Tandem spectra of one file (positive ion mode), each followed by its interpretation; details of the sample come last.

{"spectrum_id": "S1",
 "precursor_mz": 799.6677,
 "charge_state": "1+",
 "peaks": [[184.073, 999, "C5H15NO4P+"], [657.581, 44], [658.584, 592]]}
Assignment: Level 3: SM 41:2;O2 | C46H91N2O6P | [M+H]+. Retention 8.3 min. Energy setting: 23.

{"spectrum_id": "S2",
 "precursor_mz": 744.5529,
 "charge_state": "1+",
 "peaks": [[164.008, 78], [184.073, 999, "C5H15NO4P+"], [603.474, 75, "C34H68O6P+"], [701.451, 312], [744.556, 149, "C41H79NO8P+ precursor"]]}
Assignment: Ion formula C41H79NO8P+; adduct and structure open. Estimated probability 1.00. Retention 7.1 min. Energy setting: 23.

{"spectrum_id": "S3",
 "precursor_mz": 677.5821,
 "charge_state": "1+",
 "peaks": [[115.087, 132, "C5H11N2O+"], [120.832, 12], [184.074, 119, "C9H12O4+•"], [227.904, 12], [263.237, 26, "C18H31O+"], [359.306, 19, "C23H39N2O+"], [377.316, 282, "C23H41N2O2+"], [378.300, 19, "C23H40NO3+"], [395.327, 239, "C23H43N2O3+"], [397.342, 35, "C23H45N2O3+"], [413.337, 38, "C23H45N2O4+"], [659.572, 98, "C41H75N2O4+ (H2O lost)"], [677.582, 999, "C41H77N2O5+ precursor"]]}
Assignment: Ion C41H77N2O5+; neutral C41H76N2O5, RDBE 5; structure open. Retention 7.0 min. Energy setting: 23.

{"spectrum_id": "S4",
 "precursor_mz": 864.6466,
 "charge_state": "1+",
 "peaks": [[184.073, 999, "C5H15NO4P+"], [864.647, 210, "C50H91NO8P+ precursor"]]}
Assignment: Lipid PC 42:5 (C50H90NO8P, [M+H]+); chains and positions are not fixed. Estimated probability 1.00. Retention 8.2 min. Energy setting: 23.

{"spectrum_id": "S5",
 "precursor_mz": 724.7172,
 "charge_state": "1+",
 "peaks": [[328.322, 42, "C20H42NO2+"], [688.696, 91, "C46H90NO2+ (2 H2O lost)"], [706.706, 999, "C46H92NO3+ (H2O lost)"], [707.713, 66], [724.717, 270, "C46H94NO4+ precursor"]]}
Assignment: C46H94NO4+; most likely C46H93NO4 as [M+H]+. No structure assigned. Estimated probability 0.90. Retention 9.9 min. Energy setting: 23.

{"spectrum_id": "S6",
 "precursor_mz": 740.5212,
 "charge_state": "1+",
 "peaks": [[313.274, 163, "C19H37O3+"], [599.503, 999, "C39H67O4+"]]}
Assignment: Fragments are those of a phosphatidylethanolamine. Mass fits PE 36:4, C41H74NO8P, as [M+H]+. Retention 7.1 min. Energy setting: 23.

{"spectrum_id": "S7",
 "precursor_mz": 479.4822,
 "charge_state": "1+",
 "peaks": [[57.070, 199, "C4H9+"], [71.085, 317, "C5H11+"], [85.101, 195, "C6H13+"], [125.096, 128, "C8H13O+"], [129.091, 117, "C7H13O2+"], [139.112, 160, "C9H15O+"], [143.107, 128, "C8H15O2+"], [149.132, 131, "C11H17+"], [153.127, 157, "C10H17O+"], [157.123, 138, "C9H17O2+"], [191.180, 224, "C14H23+"], [199.169, 148, "C12H23O2+"], [202.089, 134], [209.190, 313, "C14H25O+"], [219.211, 724, "C16H27+"], [227.201, 193, "C14H27O2+"], [237.221, 999, "C16H29O+"], [255.232, 555, "C16H31O2+"]]}
Assignment: C32H63O2+; most likely C32H62O2 as [M+H]+. No structure assigned. Class: Fatty Acyls. Estimated probability 0.84. Retention 10.0 min. Energy setting: 23.
Structure candidates for C32H62O2 [M+H]+, most likely first: 1-O-hexadecyl (9Z)-hexadecenoate, CCCCCCC=CCCCCCCCC(=O)OCCCCCCCCCCCCCCCC 0.47; something else 0.53

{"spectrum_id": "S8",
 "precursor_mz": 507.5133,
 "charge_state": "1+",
 "peaks": [[57.070, 310, "C4H9+"], [71.086, 307, "C5H11+"], [85.101, 134, "C6H13+"], [129.091, 125, "C7H13O2+"], [139.112, 114, "C9H15O+"], [153.128, 128, "C10H17O+"], [157.122, 131, "C9H17O2+"], [163.148, 114, "C12H19+"], [167.144, 135, "C11H19O+"], [181.159, 179, "C12H21O+"], [185.154, 140, "C11H21O2+"], [219.211, 719, "C16H27+"], [228.971, 170], [237.221, 999, "C16H29O+"], [247.243, 137], [255.232, 503, "C16H31O2+"], [265.253, 187, "C18H33O+"], [283.264, 124, "C18H35O2+"]]}
Assignment: Formula only (level 4): C34H66O2, [M+H]+. Retention 10.5 min. Energy setting: 23.

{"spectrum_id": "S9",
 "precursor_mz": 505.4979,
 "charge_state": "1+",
 "peaks": [[57.070, 240, "C4H9+"], [69.070, 208, "C5H9+"], [71.086, 187, "C5H11+"], [81.070, 182, "C6H9+"], [83.086, 259, "C6H11+"], [97.101, 340, "C7H13+"], [109.101, 152, "C8H13+"], [111.117, 324, "C8H15+"], [135.117, 143, "C10H15+"], [191.179, 708, "C14H23+"], [209.190, 999, "C14H25O+"], [219.211, 221, "C16H27+"], [227.201, 615, "C14H27O2+"], [228.970, 139], [237.221, 366, "C16H29O+"], [255.232, 203, "C16H31O2+"], [487.487, 149, "C34H63O+ (H2O lost)"], [505.499, 201, "C34H65O2+ precursor"]]}
Assignment: Ion formula probably C34H65O2+. Estimated probability 0.65. Retention 10.1 min. Energy setting: 23.

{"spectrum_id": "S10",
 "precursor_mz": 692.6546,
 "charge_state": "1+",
 "peaks": [[184.073, 71], [228.965, 72], [262.253, 93, "C18H32N+"], [263.237, 342, "C18H31O+"], [280.263, 999, "C18H34NO+"], [298.274, 117, "C18H36NO2+"], [308.293, 75], [412.414, 137, "C26H54NO2+"], [454.425, 246, "C28H56NO3+"], [656.636, 57, "C44H82NO2+ (2 H2O lost)"], [674.644, 470, "C44H84NO3+ (H2O lost)"], [692.654, 139, "C44H86NO4+ precursor"]]}
Assignment: Lipid Cer 44:2;O3 (C44H85NO4, [M+H]+); chains and positions are not fixed. Estimated probability 0.92. Retention 8.7 min. Energy setting: 23.

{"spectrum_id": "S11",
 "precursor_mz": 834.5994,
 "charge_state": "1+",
 "peaks": [[184.073, 999, "C5H15NO4P+"], [747.490, 46], [834.600, 219, "C48H85NO8P+ precursor"]]}
Assignment: C48H85NO8P+; most likely C48H84NO8P as [M+H]+. No structure assigned. Class: Glycerophospholipids. Estimated probability 0.92. Retention 7.6 min. Energy setting: 23.

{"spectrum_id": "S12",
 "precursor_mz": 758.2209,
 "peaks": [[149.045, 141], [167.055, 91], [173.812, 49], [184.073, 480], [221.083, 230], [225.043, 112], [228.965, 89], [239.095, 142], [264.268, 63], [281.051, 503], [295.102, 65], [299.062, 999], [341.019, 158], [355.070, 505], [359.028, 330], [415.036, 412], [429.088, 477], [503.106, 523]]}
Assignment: Unknown. Retention 10.3 min. Energy setting: 23.

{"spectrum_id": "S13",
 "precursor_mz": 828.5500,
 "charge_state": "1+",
 "peaks": [[146.982, 61, "C2H5NaO4P+"], [184.073, 67], [623.502, 62], [645.484, 796], [741.476, 48], [769.476, 999, "C43H71NaO8P+ (C3H9N lost)"], [828.552, 889, "C46H80NNaO8P+ precursor"]]}
Assignment: Ion formula C46H80NNaO8P+; adduct and structure open. Class: Glycerophospholipids. Estimated probability 0.98. Retention 7.1 min. Energy setting: 23.

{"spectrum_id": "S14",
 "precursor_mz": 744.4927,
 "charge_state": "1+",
 "peaks": [[164.008, 117, "C2H8NNaO4P+"], [184.073, 999], [603.474, 101, "C39H64NaO3+"], [701.450, 442, "C39H67NaO7P+ (C2H5N lost)"], [744.492, 386, "C41H72NNaO7P+ precursor"]]}
Assignment: Ion formula C41H72NNaO7P+; adduct and structure open. Class: Glycerophospholipids. Estimated probability 0.96. Retention 7.1 min. Energy setting: 23.

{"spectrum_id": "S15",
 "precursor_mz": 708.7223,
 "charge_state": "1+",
 "peaks": [[312.326, 50, "C20H42NO+"], [340.357, 46, "C22H46NO+"], [672.699, 44], [690.711, 999, "C46H92NO2+ (H2O lost)"], [691.715, 44], [708.721, 142, "C46H94NO3+ precursor"]]}
Assignment: C46H94NO3+; most likely C46H93NO3 as [M+H]+. No structure assigned. Class: Sphingolipids. Estimated probability 0.98. Retention 10.3 min. Energy setting: 23.

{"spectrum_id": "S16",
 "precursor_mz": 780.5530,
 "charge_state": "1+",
 "peaks": [[184.073, 999, "C5H15NO4P+"], [780.553, 191, "C44H79NO8P+ precursor"]]}
Assignment: C44H79NO8P+; most likely C44H78NO8P as [M+H]+. No structure assigned. Class: Glycerophospholipids. Estimated probability 0.96. Retention 6.8 min. Energy setting: 23.

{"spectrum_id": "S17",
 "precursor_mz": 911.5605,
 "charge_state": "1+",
 "peaks": [[283.019, 999, "C6H13NaO9P+"], [284.022, 142], [629.550, 41, "C41H73O4+"], [630.553, 211], [651.531, 80], [652.534, 466]]}
Assignment: C47H85NaO13P+; most likely C47H85O13P as [M+Na]+. No structure assigned. Class: Glycerophospholipids. Estimated probability 0.96. Retention 7.0 min. Energy setting: 23.

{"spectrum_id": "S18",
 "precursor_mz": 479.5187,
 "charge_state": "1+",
 "peaks": [[54.034, 10], [55.054, 27, "C4H7+"], [57.070, 150, "C4H9+"], [69.070, 62, "C5H9+"], [71.086, 154, "C5H11+"], [83.086, 116, "C6H11+"], [84.099, 10], [85.101, 93, "C6H13+"], [97.101, 175, "C7H13+"], [111.117, 126, "C8H15+"], [125.133, 53, "C9H17+"], [133.926, 12], [139.148, 22, "C10H19+"], [153.164, 12, "C11H21+"], [202.078, 69], [228.967, 22], [430.436, 10], [479.518, 999, "C33H67O+ precursor"]]}
Assignment: C33H67O+; most likely C33H66O as [M+H]+. No structure assigned. Estimated probability 0.76. Retention 10.4 min. Energy setting: 23.

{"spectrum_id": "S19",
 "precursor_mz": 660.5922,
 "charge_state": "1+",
 "peaks": [[89.060, 68], [133.086, 66], [177.113, 46], [378.336, 999, "C24H44NO2+"], [380.352, 724, "C24H46NO2+"], [396.347, 64, "C24H46NO3+"], [398.364, 72], [642.581, 193, "C42H76NO3+ (H2O lost)"], [660.593, 328, "C42H78NO4+ precursor"]]}
Assignment: C42H78NO4+; most likely C42H77NO4 as [M+H]+. No structure assigned. Class: Fatty Acyls. Estimated probability 0.92. Retention 8.2 min. Energy setting: 23.
Structure candidates for C42H77NO4 [M+H]+, most likely first: CCCCCC=CCC=CCCCCCCCC(=O)OCC(CCN(C)C)OC(=O)CCCCCCCC=CCCCCCCCC (in silico) 0.17; something else 0.83

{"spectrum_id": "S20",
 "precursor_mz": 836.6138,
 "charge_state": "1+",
 "peaks": [[146.982, 100, "C2H5NaO4P+"], [184.073, 740], [207.998, 50, "C3H8NNaO6P+"], [264.269, 50, "C18H34N+"], [631.565, 52], [651.533, 84], [653.546, 399], [749.502, 30], [777.536, 606], [836.611, 999, "C46H88NNaO8P+ precursor"]]}
Assignment: Ion formula C46H88NNaO8P+; adduct and structure open. Class: Glycerophospholipids. Another ion of the same compound would help confirm this. Estimated probability 0.97. Retention 8.2 min. Energy setting: 23.

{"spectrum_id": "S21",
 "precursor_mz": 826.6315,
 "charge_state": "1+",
 "peaks": [[184.073, 999, "C5H15NO4P+"], [767.497, 171], [826.630, 181, "C47H89NO8P+ precursor"]]}
Assignment: C47H89NO8P+; most likely C47H88NO8P as [M+H]+. No structure assigned. Class: Glycerophospholipids. Estimated probability 0.91. Retention 8.1 min. Energy setting: 23.

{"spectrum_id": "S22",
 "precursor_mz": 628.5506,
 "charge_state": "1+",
 "peaks": [[104.965, 169], [152.909, 210], [279.294, 179], [295.264, 325], [355.284, 999, "C21H39O4+"], [383.316, 204, "C23H43O4+"], [411.345, 221], [439.377, 248, "C27H51O4+"], [467.411, 375], [491.340, 195], [491.384, 197], [499.200, 200], [590.601, 211]]}
Assignment: [M+NH4]+ of TG 34:0, C37H70O6 (rule-based lipid annotation). Retention 8.9 min. Energy setting: 23.

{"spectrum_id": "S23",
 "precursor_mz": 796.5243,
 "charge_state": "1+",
 "peaks": [[164.008, 42, "C2H8NNaO4P+"], [184.073, 999], [655.505, 58, "C43H68NaO3+"], [753.481, 216, "C43H71NaO7P+ (C2H5N lost)"], [796.518, 184, "C45H76NNaO7P+ precursor"]]}
Assignment: Ion formula C45H76NNaO7P+; adduct and structure open. Class: Glycerophospholipids. Another ion of the same compound would help confirm this. Estimated probability 0.97. Retention 7.5 min. Energy setting: 23.

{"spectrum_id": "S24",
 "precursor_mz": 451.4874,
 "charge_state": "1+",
 "peaks": [[57.070, 169, "C4H9+"], [62.058, 37], [69.070, 115, "C5H9+"], [71.086, 172, "C5H11+"], [76.895, 38], [83.085, 188, "C6H11+"], [85.101, 112, "C6H13+"], [94.022, 36], [97.101, 214, "C7H13+"], [101.127, 35], [106.971, 33], [111.117, 119, "C8H15+"], [328.113, 36], [328.137, 42], [451.486, 999, "C31H63O+ precursor"]]}
Assignment: C31H63O+; most likely C31H62O as [M+H]+. No structure assigned. Estimated probability 0.90. Retention 9.9 min. Energy setting: 23.
Structure candidates for C31H62O [M+H]+, most likely first: hentriacontan-6-one, CCCCCCCCCCCCCCCCCCCCCCCCCC(=O)CCCCC 0.06; hentriacontan-8-one, CCCCCCCCCCCCCCCCCCCCCCCC(=O)CCCCCCC 0.05; something else 0.89

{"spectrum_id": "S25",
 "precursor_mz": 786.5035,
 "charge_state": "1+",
 "peaks": [[120.966, 51], [164.008, 276, "C2H8NNaO4P+"], [184.073, 417], [186.078, 43], [207.998, 204, "C3H8NNaO6P+"], [601.519, 78, "C39H69O4+"], [623.503, 102, "C41H67O4+"], [645.484, 852, "C41H66NaO4+"], [663.497, 58], [727.468, 59], [728.518, 47], [743.461, 740, "C41H69NaO8P+ (C2H5N lost)"], [786.502, 999, "C43H74NNaO8P+ precursor"]]}
Assignment: Ion formula C43H74NNaO8P+; adduct and structure open. Another ion of the same compound would help confirm this. Estimated probability 0.91. Retention 7.1 min. Energy setting: 23.

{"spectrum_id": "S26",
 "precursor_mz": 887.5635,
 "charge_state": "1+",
 "peaks": [[269.226, 74, "C20H29+"], [341.305, 440, "C21H41O3+"], [343.263, 49, "C23H35O2+"], [627.534, 999, "C41H71O4+"]]}
Assignment: C47H84O13P+; most likely C47H83O13P as [M+H]+. No structure assigned. Class: Glycerophospholipids. Estimated probability 0.95. Retention 6.7 min. Energy setting: 23.

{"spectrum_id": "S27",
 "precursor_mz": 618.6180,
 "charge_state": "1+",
 "peaks": [[250.253, 425, "C17H32N+"], [252.268, 75, "C17H34N+"], [264.268, 999, "C18H34N+"], [268.263, 62, "C17H34NO+"], [282.279, 144, "C18H36NO+"], [588.607, 84, "C40H78NO+ (CH2O lost)"], [600.607, 165, "C41H78NO+ (H2O lost)"], [618.617, 646, "C41H80NO2+ precursor"]]}
Assignment: Lipid: Cer 41:1;O2 (C41H81NO3, [M+H-H2O]+). Only the total of carbons and double bonds is known. Retention 9.0 min. Energy setting: 23.

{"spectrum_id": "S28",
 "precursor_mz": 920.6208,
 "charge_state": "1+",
 "peaks": [[184.073, 762, "C5H15NO4P+"], [191.880, 193], [236.860, 194], [342.073, 193, "C14H17NO7P+"], [376.874, 204], [485.822, 194], [572.337, 211], [643.563, 433], [695.464, 291], [754.536, 262], [755.534, 329, "C45H73NO8+•"], [766.470, 437], [767.470, 268, "C38H72O13P+"], [780.553, 207], [784.486, 999], [833.439, 219], [835.505, 431], [840.016, 200]]}
Assignment: Precursor ion composition C48H91NO13P+; no structure assigned. Retention 7.1 min. Energy setting: 23.

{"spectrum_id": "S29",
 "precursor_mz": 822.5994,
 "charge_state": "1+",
 "peaks": [[184.073, 999, "C5H15NO4P+"], [763.462, 57], [822.603, 189, "C47H85NO8P+ precursor"]]}
Assignment: Ion formula C47H85NO8P+; adduct and structure open. Class: Glycerophospholipids. Estimated probability 0.92. Retention 7.5 min. Energy setting: 23.

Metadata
Organism or sample type: Homo sapiens
Acquired on: Thermo Orbitrap Exploris 240
Sample: treatment: HCMV infection (TB40/E-GFP); strain: HFF-hTERT fibroblasts; time: 24 hours post infection; material: cultured fibroblast cells; chromatography: Reversed phase; Phenomenex Kinetex C18 (100 x 2.1mm,2.6um)
Project: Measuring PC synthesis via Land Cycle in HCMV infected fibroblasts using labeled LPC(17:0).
